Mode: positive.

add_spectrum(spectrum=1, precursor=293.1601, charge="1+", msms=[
    (91.0545, 118, "C7H7+"),
    (112.0862, 137, "C5H10N3+"),
    (130.0956, 100),
    (158.0915, 211, "C6H12N3O2+"),
    (175.1221, 65, "C11H15N2+"),
    (176.1248, 51),
    (191.1262, 60),
    (234.1102, 165),
    (276.1321, 130, "C14H18N3O3+"),
    (293.1626, 999, "C14H21N4O3+ precursor")
])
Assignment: Ion C14H21N4O3+, likely [M+H]+ of C14H20N4O3; structure open. Likely class: Carboxylic acids and derivatives. Confidence 0.94. tR 1.4 min.

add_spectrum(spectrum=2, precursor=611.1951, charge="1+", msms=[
    (129.0522, 133),
    (153.0190, 176, "C7H5O4+"),
    (177.0561, 281),
    (285.1623, 110, "C22H21+"),
    (303.0498, 316, "C15H11O7+"),
    (303.0865, 999, "C16H15O6+"),
    (304.0961, 111),
    (431.1336, 92, "C22H23O9+"),
    (449.1420, 156, "C22H25O10+"),
    (465.1416, 117, "C22H25O11+")
])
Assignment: [M+H]+ of C28H34O15: Neohesperidin, COc1ccc(C2CC(=O)c3c(O)cc(OC4OC(CO)C(O)C(O)C4OC4OC(C)C(O)C(O)C4O)cc3O2)cc1O, or an isomer much like it. Confidence 0.93. tR 2.2 min.
Ranked candidates for C28H34O15 [M+H]+: 46% Neohesperidin, COc1ccc(C2CC(=O)c3c(O)cc(OC4OC(CO)C(O)C(O)C4OC4OC(C)C(O)C(O)C4O)cc3O2)cc1O; 9% Hesperidin, COc1ccc(C2CC(=O)c3c(O)cc(OC4OC(COC5OC(C)C(O)C(O)C5O)C(O)C(O)C4O)cc3O2)cc1O; 5% COc1cc(C2CC(=O)c3c(O)cc(OC4OC(CO)C(O)C(O)C4OC4OC(C)C(O)C(O)C4O)cc3O2)ccc1O; 4% COc1ccc(C=CC(=O)c2c(O)cc(OC3OC(CO)C(O)C(O)C3OC3OC(C)C(O)C(O)C3O)cc2O)cc1O; 4% COc1cc(O)cc(C2CC(=O)c3c(O)cc(OC4OC(CO)C(O)C(O)C4OC4OC(C)C(O)C(O)C4O)cc3O2)c1; 32% other

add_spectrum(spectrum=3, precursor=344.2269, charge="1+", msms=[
    (89.0579, 167),
    (133.0842, 274, "C6H13O3+ (*CCOCCOCCO)"),
    (134.0625, 30),
    (134.0901, 37),
    (177.1116, 70, "C8H17O4+ (*CCOCCOCCOCCO)"),
    (221.1386, 49),
    (327.1535, 32),
    (327.2003, 999, "C14H31O8+"),
    (328.2038, 97),
    (344.2249, 41, "C14H34NO8+ precursor")
])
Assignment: C14H30O8, seen as [M+NH4]+; assigned to heptaethylene glycol, OCCOCCOCCOCCOCCOCCOCCO. Likely class: Organooxygen compounds. Confidence 0.95. tR 1.6 min.
Ranked candidates for C14H30O8 [M+NH4]+: 95% heptaethylene glycol, OCCOCCOCCOCCOCCOCCOCCO; 5% other

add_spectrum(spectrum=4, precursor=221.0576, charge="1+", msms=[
    (97.0643, 54),
    (108.0759, 82),
    (119.0437, 60),
    (129.0222, 39, "C5H6ClN2+"),
    (159.0756, 41),
    (169.0636, 82),
    (173.0002, 47),
    (185.0828, 219, "C10H9N4+"),
    (186.0893, 481),
    (221.0579, 999, "C10H10ClN4+ precursor")
])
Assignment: Ion C10H10ClN4+, likely [M+H]+ of C10H9ClN4; structure open. Confidence 0.92. tR 1.3 min.

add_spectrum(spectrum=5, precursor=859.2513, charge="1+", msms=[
    (145.0471, 93),
    (153.0172, 156, "C7H5O4+"),
    (177.0522, 150),
    (303.0849, 999, "C16H15O6+"),
    (304.0879, 235),
    (345.0965, 154, "C18H17O7+"),
    (369.0979, 95, "C20H17O7+"),
    (431.1324, 93, "C22H23O9+"),
    (533.1277, 125, "C25H25O13+"),
    (551.1385, 123, "C25H27O14+")
])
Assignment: Ion C37H47O23+, likely [M+H]+ of C37H46O23; structure open. Likely class: Flavonoids. Confidence 0.91. tR 2.4 min.

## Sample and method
Species: Citrus sinensis
Acquired on: maXis 4G
Sample: strain: Valencia orange; material: leaf; extract: ethanol
Project: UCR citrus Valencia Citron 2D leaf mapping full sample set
